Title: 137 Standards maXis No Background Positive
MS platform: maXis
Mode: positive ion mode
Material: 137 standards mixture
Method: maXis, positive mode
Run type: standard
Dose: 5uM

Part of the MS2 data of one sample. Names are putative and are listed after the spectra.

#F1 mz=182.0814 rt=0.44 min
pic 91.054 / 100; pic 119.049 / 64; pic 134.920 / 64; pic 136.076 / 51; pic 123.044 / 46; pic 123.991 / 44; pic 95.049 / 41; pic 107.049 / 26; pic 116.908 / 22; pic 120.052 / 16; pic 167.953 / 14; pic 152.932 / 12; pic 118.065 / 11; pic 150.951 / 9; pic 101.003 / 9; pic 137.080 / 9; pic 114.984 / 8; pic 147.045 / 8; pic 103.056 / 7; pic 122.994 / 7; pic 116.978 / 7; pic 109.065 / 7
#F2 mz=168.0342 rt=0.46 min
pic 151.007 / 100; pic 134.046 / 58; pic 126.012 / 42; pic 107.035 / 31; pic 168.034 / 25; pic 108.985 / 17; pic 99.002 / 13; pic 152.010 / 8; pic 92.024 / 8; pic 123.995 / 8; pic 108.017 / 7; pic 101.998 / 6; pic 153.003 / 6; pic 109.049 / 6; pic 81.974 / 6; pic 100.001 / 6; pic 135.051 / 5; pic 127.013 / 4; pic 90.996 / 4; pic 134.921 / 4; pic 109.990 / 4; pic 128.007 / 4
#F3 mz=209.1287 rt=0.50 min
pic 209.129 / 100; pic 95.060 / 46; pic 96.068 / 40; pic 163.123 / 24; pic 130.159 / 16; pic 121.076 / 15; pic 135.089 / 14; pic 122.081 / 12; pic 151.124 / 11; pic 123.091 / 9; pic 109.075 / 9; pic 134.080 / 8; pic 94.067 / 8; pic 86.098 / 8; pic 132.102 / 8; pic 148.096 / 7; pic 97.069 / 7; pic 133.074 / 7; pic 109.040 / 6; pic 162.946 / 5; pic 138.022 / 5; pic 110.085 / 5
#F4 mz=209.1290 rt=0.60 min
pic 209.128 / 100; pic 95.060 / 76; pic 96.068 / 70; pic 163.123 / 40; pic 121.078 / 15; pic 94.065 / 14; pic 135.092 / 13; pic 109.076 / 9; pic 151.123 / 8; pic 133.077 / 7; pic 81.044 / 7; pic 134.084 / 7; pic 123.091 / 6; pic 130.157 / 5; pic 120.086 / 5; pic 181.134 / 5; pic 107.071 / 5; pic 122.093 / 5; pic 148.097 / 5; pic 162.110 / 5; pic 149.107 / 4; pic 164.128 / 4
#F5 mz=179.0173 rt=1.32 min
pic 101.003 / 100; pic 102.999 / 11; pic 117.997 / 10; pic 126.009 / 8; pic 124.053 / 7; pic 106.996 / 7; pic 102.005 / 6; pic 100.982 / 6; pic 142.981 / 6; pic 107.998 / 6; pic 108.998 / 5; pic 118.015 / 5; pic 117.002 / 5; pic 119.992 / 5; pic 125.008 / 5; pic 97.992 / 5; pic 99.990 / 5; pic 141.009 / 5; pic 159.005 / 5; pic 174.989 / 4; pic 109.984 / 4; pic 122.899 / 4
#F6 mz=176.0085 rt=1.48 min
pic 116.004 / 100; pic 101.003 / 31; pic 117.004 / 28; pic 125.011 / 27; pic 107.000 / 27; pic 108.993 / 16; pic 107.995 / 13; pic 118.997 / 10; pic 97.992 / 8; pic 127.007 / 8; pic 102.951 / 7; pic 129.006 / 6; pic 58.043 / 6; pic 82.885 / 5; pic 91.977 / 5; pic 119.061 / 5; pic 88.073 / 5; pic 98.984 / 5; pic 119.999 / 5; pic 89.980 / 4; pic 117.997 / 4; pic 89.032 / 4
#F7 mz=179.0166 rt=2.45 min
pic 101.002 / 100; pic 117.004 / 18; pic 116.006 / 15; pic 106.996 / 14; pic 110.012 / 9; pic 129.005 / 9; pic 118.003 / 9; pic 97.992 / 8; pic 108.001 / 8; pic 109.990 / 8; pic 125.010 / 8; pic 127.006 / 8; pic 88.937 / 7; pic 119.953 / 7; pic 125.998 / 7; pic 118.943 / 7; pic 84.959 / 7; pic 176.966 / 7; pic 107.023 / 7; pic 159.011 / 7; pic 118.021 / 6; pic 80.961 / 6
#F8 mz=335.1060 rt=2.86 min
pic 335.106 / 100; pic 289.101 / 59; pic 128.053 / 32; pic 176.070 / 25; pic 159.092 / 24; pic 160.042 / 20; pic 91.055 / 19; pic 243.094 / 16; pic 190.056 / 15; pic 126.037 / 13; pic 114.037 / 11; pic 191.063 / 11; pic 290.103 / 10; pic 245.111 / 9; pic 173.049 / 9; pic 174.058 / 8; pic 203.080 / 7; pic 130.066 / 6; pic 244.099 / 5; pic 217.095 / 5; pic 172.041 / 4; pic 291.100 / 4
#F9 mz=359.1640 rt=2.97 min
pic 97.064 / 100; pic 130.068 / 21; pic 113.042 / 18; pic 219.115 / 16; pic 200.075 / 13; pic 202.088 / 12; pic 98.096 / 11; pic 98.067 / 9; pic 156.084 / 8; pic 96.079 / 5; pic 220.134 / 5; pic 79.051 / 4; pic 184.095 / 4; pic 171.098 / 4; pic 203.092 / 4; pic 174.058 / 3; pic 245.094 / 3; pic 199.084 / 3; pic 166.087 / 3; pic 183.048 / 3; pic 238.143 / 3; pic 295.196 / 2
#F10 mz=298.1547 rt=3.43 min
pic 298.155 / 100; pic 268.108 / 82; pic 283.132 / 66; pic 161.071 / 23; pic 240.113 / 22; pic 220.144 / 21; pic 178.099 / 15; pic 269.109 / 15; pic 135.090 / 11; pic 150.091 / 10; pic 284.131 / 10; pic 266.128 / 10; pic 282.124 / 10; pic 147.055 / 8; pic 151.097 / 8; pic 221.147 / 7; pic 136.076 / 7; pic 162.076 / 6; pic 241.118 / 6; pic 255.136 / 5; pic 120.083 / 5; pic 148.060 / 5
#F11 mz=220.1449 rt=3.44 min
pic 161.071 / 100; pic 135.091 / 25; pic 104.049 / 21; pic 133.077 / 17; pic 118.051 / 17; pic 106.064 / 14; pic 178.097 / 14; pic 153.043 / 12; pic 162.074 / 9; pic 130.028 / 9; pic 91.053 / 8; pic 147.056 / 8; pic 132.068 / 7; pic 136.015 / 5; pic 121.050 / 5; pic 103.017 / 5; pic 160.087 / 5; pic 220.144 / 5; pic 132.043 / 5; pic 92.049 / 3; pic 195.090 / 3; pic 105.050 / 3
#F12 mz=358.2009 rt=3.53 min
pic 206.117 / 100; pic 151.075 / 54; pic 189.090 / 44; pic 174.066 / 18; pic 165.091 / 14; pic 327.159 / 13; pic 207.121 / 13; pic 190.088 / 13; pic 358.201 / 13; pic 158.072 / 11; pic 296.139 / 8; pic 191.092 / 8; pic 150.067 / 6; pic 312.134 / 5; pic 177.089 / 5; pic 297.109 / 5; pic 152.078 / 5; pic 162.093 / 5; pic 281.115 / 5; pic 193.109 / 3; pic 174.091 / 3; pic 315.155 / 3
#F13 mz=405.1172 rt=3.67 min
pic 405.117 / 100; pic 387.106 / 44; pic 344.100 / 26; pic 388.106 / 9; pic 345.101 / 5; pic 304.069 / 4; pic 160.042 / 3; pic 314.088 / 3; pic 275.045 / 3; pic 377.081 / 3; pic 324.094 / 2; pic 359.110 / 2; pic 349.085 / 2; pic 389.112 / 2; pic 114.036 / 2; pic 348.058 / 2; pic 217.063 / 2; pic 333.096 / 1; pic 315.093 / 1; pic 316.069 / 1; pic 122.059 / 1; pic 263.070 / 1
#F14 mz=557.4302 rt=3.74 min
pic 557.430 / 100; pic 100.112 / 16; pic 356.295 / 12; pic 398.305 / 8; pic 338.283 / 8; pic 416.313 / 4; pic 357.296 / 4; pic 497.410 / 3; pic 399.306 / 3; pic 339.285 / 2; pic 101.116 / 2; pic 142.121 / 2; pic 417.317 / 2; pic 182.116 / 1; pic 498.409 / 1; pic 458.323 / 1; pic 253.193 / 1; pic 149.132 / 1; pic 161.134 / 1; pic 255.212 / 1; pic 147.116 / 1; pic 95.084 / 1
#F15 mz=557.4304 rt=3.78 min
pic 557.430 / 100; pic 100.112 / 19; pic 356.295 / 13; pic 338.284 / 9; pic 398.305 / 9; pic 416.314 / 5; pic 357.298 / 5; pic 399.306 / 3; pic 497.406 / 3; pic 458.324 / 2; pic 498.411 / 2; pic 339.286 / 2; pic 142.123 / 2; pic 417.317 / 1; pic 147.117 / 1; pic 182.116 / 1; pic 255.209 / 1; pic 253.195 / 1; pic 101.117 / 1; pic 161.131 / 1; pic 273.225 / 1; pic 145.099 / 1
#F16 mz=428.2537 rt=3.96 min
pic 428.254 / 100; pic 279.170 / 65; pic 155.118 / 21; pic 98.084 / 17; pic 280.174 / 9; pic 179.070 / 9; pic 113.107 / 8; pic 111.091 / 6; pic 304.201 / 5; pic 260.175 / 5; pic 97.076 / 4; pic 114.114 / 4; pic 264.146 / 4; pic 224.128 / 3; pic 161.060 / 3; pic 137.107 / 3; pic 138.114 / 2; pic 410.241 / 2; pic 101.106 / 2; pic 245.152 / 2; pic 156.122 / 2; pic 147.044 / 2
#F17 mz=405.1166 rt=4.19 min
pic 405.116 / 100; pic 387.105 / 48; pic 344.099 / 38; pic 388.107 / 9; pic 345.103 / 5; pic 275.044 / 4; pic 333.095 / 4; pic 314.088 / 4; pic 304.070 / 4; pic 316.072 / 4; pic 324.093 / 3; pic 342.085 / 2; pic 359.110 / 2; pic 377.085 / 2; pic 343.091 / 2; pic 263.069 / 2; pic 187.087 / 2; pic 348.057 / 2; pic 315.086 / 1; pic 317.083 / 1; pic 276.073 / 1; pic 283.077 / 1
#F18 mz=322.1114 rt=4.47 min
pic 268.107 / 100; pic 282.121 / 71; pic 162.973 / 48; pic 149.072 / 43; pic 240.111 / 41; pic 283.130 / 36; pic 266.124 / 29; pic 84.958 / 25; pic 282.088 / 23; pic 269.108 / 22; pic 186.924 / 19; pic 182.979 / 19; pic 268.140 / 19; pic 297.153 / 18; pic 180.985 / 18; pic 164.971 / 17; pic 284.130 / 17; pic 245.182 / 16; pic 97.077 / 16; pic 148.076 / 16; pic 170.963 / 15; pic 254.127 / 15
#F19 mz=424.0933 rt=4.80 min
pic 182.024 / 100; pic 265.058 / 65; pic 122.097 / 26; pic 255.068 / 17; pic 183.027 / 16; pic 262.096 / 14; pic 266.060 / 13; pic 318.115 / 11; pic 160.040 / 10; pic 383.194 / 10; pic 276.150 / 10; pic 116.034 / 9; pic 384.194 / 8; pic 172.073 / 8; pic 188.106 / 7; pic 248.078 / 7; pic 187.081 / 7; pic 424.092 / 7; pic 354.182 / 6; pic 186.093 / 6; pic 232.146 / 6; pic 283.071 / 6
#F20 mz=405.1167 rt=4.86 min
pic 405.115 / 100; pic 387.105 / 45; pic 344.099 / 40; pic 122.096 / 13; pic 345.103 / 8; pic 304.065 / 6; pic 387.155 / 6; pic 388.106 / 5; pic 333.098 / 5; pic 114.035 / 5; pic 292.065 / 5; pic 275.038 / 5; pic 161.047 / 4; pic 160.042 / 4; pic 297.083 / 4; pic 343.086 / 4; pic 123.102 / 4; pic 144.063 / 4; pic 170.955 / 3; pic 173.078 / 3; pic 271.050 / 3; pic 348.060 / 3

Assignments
F1 (182.0814): The ion is C9H12NO3+.
Ranked candidates for C9H11NO3 [M+H]+: Tyrosine, NC(Cc1ccc(O)cc1)C(=O)O (0.16) | 3-Hydroxyphenylalanine, NC(Cc1cccc(O)c1)C(=O)O (0.05) | o-Tyrosine, NC(Cc1ccccc1O)C(=O)O (0.04) | something else (0.75)
Peak assignments: 91.054 C7H7+ (C2H5NO3 lost) | 95.049 C6H7O+ (C3H5NO2 lost) | 107.049 C7H7O+ (C2H5NO2 lost) | 109.065 C7H9O+ (C2H3NO2 lost) | 118.065 C8H8N+ (CH2O2 + H2O lost) | 119.049 C8H7O+ (CH5NO2 lost) | 123.044 C7H7O2+ (C2H5NO lost) | 136.076 C8H10NO+ (CH2O2 lost) | 147.045 C9H7O2+ (H2O + NH3 lost)
F2 (168.0342): Putatively 6-Thioguanine (C5H5N5S, [M+H]+): Nc1nc(S)c2[nH]cnc2n1.
Peak assignments: 81.974 C3NS+ (C2H6N4 lost) | 92.024 C4H2N3+ (CH4N2S lost) | 99.002 C3H3N2S+ (C2H3N3 lost) | 107.035 C4H3N4+ (CH3NS lost) | 108.985 C4HN2S+ (CH5N3 lost) | 123.995 C4H2N3S+ (CH4N2 lost) | 126.012 C4H4N3S+ (CH2N2 lost) | 134.046 C5H4N5+ (H2S lost) | 151.007 C5H3N4S+ (NH3 lost) | 168.034 C5H6N5S+ (precursor)
F3 (209.1287): C11H16N2O2, [M+H]+: Pilocarpine or an isomer (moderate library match). C1(Cc2cncn2C)COC(=O)C1CC.
Peak assignments: 95.060 C5H7N2+ (C6H10O2 lost) | 109.075 C6H9N2+ (C5H8O2 lost) | 121.076 C7H9N2+ (C4H8O2 lost) | 123.091 C7H11N2+ (C4H6O2 lost) | 151.124 C9H15N2+ (C2H2O2 lost) | 163.123 C10H15N2+ (CH2O2 lost) | 209.129 C11H17N2O2+ (precursor)
F4 (209.1290): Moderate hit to Pilocarpine, CCC1C(=O)OCC1Cc1cncn1C; C11H16N2O2 as [M+H]+. The formula is firmer than the structure.
Peak assignments: 81.044 C4H5N2+ (C7H12O2 lost) | 94.065 C6H8N+ (C5H9NO2 lost) | 95.060 C5H7N2+ (C6H10O2 lost) | 109.076 C6H9N2+ (C5H8O2 lost) | 123.091 C7H11N2+ (C4H6O2 lost) | 133.077 C8H9N2+ (C3H8O2 lost) | 135.092 C8H11N2+ (C3H6O2 lost) | 149.107 C9H13N2+ (C2H4O2 lost) | 151.123 C9H15N2+ (C2H2O2 lost) | 163.123 C10H15N2+ (CH2O2 lost) | 181.134 C10H17N2O+ (CO lost) | 209.128 C11H17N2O2+ (precursor)
F5 (179.0173): The ion is C4H12NaO2S2+. This ion alone may not settle the call.
Peak assignments: 101.003 C2H6NaOS+ (C2H6OS lost) | 125.008 C3H9OS2+ (CH3NaO lost)
F6 (176.0085): Unknown.
F7 (179.0166): The ion is C4H12NaO2S2+. This ion alone may not settle the call.
Peak assignments: 101.002 C2H6NaOS+ (C2H6OS lost) | 125.010 C3H9OS2+ (CH3NaO lost)
F8 (335.1060): Formula C16H18N2O4S, ion [M+H]+. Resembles Penicillin G (CC1(C)SC2C(N=C(O)Cc3ccccc3)C(=O)N2C1C(=O)O) but not peak for peak; possibly an isomer.
Peak assignments: 128.053 C6H10NS+ | 159.092 C10H11N2+ (C6H8O4S lost) | 160.042 C6H10NO2S+ (C10H9NO2 lost) | 174.058 C7H12NO2S+ (C9H7NO2 lost) | 176.070 C10H10NO2+ (C6H9NO2S lost) | 243.094 C14H15N2S+ (C2H4O4 lost) | 245.111 C14H17N2S+ (C2H2O4 lost) | 289.101 C15H17N2O2S+ (CH2O2 lost) | 335.106 C16H19N2O4S+ (precursor)
F9 (359.1640): Level 3: C16H26N2O5S | [M+H]+ | Cilastatin or isomer | CC1(C)CC1C(=O)NC(=CCCCCSCC(N)C(=O)O)C(=O)O.
Peak assignments: 97.064 C6H9O+ | 98.096 C6H12N+ | 113.042 C6H9S+ | 130.068 C6H12NS+ | 156.084 C8H14NS+ | 166.087 C9H12NO2+ (C7H15NO3S lost) | 174.058 C7H12NO2S+ (C9H15NO3 lost) | 184.095 C9H14NO3+ (C7H13NO2S lost) | 200.075 C9H14NO2S+ (C7H13NO3 lost) | 202.088 C9H16NO2S+ (C7H11NO3 lost) | 219.115 C9H19N2O2S+ (C7H8O3 lost) | 220.134 C13H18NO2+ (C3H9NO3S lost) | 238.143 C13H20NO3+ (C3H7NO2S lost)
F10 (298.1547): Likely formula C17H19N3O2 ([M+H]+, ion C17H20N3O2+).
Ranked candidates for C17H19N3O2 [M+H]+: COc1ccc2nc(Cc3ncc(C)c(OC)c3C)[nH]c2c1 (0.52) | C=C1C(C)=C(OC)C(C)=CN1c1nc2ccc(OC)cc2[nH]1 (0.16) | COc1ccc2c(c1)=NC(C)(c1ncc(C)c(OC)c1C)N=2 (0.04) | something else (0.28)
Peak assignments: 136.076 C8H10NO+ (C9H10N2O lost) | 147.055 C8H7N2O+ (C9H13NO lost) | 150.091 C9H12NO+ (C8H8N2O lost) | 161.071 C9H9N2O+ (C8H11NO lost) | 240.113 C14H14N3O+ (C3H6O lost) | 266.128 C16H16N3O+ (CH4O lost) | 268.108 C15H14N3O2+ (C2H6 lost) | 282.124 C16H16N3O2+ (CH4 lost) | 298.155 C17H20N3O2+ (precursor)
F11 (220.1449): Likely formula C12H17N3O ([M+H]+, ion C12H18N3O+).
Ranked candidates for C12H17N3O [M+H]+: 4-[(methylhydrazinylidene)methyl]-N-propan-2-ylbenzamide, CNN=Cc1ccc(C(=O)NC(C)C)cc1 (0.49) | something else (0.51)
Peak assignments: 91.053 C7H7+ (C5H11N3O lost) | 104.049 C7H6N+ (C5H12N2O lost) | 106.064 C7H8N+ (C5H10N2O lost) | 132.043 C8H6NO+ (C4H12N2 lost) | 133.077 C8H9N2+ (C4H9NO lost) | 135.091 C8H11N2+ (C4H7NO lost) | 147.056 C8H7N2O+ (C4H11N lost) | 160.087 C9H10N3+ (C3H8O lost) | 161.071 C9H9N2O+ (C3H9N lost) | 178.097 C9H12N3O+ (C3H6 lost) | 220.144 C12H18N3O+ (precursor)
F12 (358.2009): Level 2: Laudanosine | C21H27NO4 | [M+H]+ | COc1ccc(CC2c3cc(OC)c(OC)cc3CCN2C)cc1OC A positional isomer or stereoisomer could give the same spectrum.
Peak assignments: 151.075 C9H11O2+ | 165.091 C10H13O2+ (C11H15NO2 lost) | 189.090 C12H13O2+ (C9H15NO2 lost) | 190.088 C11H12NO2+ (C10H16O2 lost) | 206.117 C12H16NO2+ (C9H12O2 lost) | 281.115 C18H17O3+ (C3H11NO lost) | 327.159 C20H23O4+ (CH5N lost) | 358.201 C21H28NO4+ (precursor)
F13 (405.1172): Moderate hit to Tosufloxacin, NC1CCN(c2nc3c(cc2F)c(=O)c(C(=O)O)cn3-c2ccc(F)cc2F)C1; C19H15F3N4O3 as [M+H]+. The formula is firmer than the structure.
Peak assignments: 275.045 C14H6F3N2O+ (C5H10N2O2 lost) | 314.088 C17H11F3N3+ (C2H5NO3 lost) | 344.100 C18H13F3N3O+ (CH3NO2 lost) | 348.058 C16H9F3N3O3+ (C3H7N lost) | 359.110 C18H14F3N4O+ (CH2O2 lost) | 387.106 C19H14F3N4O2+ (H2O lost) | 405.117 C19H16F3N4O3+ (precursor)
F14 (557.4302): C34H57N2O4, [M]+: Vecuronium or an isomer (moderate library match). CC(=O)OC1CC2CCC3C(CCC4(C)C3CC([N+]3(C)CCCCC3)C4OC(C)=O)C2(C)CC1N1CCCCC1.
Peak assignments: 100.112 C6H14N+ | 142.121 C8H16NO+ | 147.116 C11H15+ | 149.132 C11H17+ | 182.116 C10H16NO2+ | 255.212 C19H27+ | 338.283 C24H36N+ | 356.295 C24H38NO+ | 398.305 C26H40NO2+ (C8H17NO2 lost) | 416.313 C26H42NO3+ (C8H15NO lost) | 458.323 C28H44NO4+ (C6H13N lost) | 497.410 C32H53N2O2+ (C2H4O2 lost) | 557.430 C34H57N2O4+ (precursor)
F15 (557.4304): C34H57N2O4, [M]+: Vecuronium or an isomer (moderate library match). CC(=O)OC1CC2CCC3C(CCC4(C)C3CC([N+]3(C)CCCCC3)C4OC(C)=O)C2(C)CC1N1CCCCC1.
Peak assignments: 100.112 C6H14N+ | 142.123 C8H16NO+ | 147.117 C11H15+ | 182.116 C10H16NO2+ | 253.195 C19H25+ | 255.209 C19H27+ | 338.284 C24H36N+ | 356.295 C24H38NO+ | 398.305 C26H40NO2+ (C8H17NO2 lost) | 416.314 C26H42NO3+ (C8H15NO lost) | 458.324 C28H44NO4+ (C6H13N lost) | 497.406 C32H53N2O2+ (C2H4O2 lost) | 557.430 C34H57N2O4+ (precursor)
F16 (428.2537): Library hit: Ranolazine; C24H33N3O4; [M+H]+; COc1ccccc1OCC(O)CN1CCN(CC(=O)Nc2c(C)cccc2C)CC1.
Peak assignments: 97.076 C5H9N2+ | 101.106 C5H13N2+ | 111.091 C6H11N2+ | 113.107 C6H13N2+ | 137.107 C8H13N2+ | 147.044 C9H7O2+ | 155.118 C8H15N2O+ | 161.060 C10H9O2+ | 179.070 C10H11O3+ | 224.128 C12H18NO3+ | 245.152 C16H21O2+ (C8H13N3O2 lost) | 260.175 C15H22N3O+ (C9H12O3 lost) | 279.170 C15H23N2O3+ (C9H11NO lost) | 304.201 C17H26N3O2+ (C7H8O2 lost) | 410.241 C24H32N3O3+ (H2O lost) | 428.254 C24H34N3O4+ (precursor)
F17 (405.1166): [M+H]+ of C19H15F3N4O3. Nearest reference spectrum Tosufloxacin, Fc1cc(F)ccc1-n1cc(C(=O)O)c(=O)c2cc(F)c(N3CCC(N)C3)nc21; the fit is partial, so an isomer is as likely.
Peak assignments: 276.073 C14H9F3N3+ (C5H7NO3 lost) | 314.088 C17H11F3N3+ (C2H5NO3 lost) | 342.085 C18H11F3N3O+ (CH5NO2 lost) | 343.091 C18H13F2N2O3+ (CH3FN2 lost) | 344.099 C18H13F3N3O+ (CH3NO2 lost) | 348.057 C16H9F3N3O3+ (C3H7N lost) | 359.110 C18H14F3N4O+ (CH2O2 lost) | 377.085 C17H12F3N4O3+ (C2H4 lost) | 387.105 C19H14F3N4O2+ (H2O lost) | 405.116 C19H16F3N4O3+ (precursor)
F18 (322.1114): No confident match or formula.
F19 (424.0933): [M+Na]+ of C19H19N3O5S: oxacillin, Cc1onc(-c2ccccc2)c1C(=O)NC1C(=O)N2C1SC(C)(C)C2C(=O)O, or an isomer much like it.
Ranked candidates for C19H19N3O5S [M+Na]+: oxacillin, Cc1onc(-c2ccccc2)c1C(=O)NC1C(=O)N2C1SC(C)(C)C2C(=O)O (1.00) | something else (0.00)
Peak assignments: 116.034 C4H6NO3+ | 122.097 C8H12N+ | 248.078 C13H11N3NaO+ (C6H8O4S lost) | 265.058 C13H10N2NaO3+ (C6H9NO2S lost) | 276.150 C18H18N3+ (CHNaO5S lost) | 424.092 C19H19N3NaO5S+ (precursor)
F20 (405.1167): [M+H]+ of C19H15F3N4O3: Tosufloxacin, NC1CCN(c2nc3c(cc2F)c(=O)c(C(=O)O)cn3-c2ccc(F)cc2F)C1.
Ranked candidates for C19H15F3N4O3 [M+H]+: Tosufloxacin, NC1CCN(c2nc3c(cc2F)c(=O)c(C(=O)O)cn3-c2ccc(F)cc2F)C1 (1.00) | something else (0.00)
Peak assignments: 122.096 C8H12N+ | 271.050 C14H8FN2O3+ (C5H8F2N2 lost) | 333.098 C16H12F3N4O+ (C3H4O2 lost) | 343.086 C18H13F2N2O3+ (CH3FN2 lost) | 344.099 C18H13F3N3O+ (CH3NO2 lost) | 348.060 C16H9F3N3O3+ (C3H7N lost) | 387.105 C19H14F3N4O2+ (H2O lost) | 405.115 C19H16F3N4O3+ (precursor)
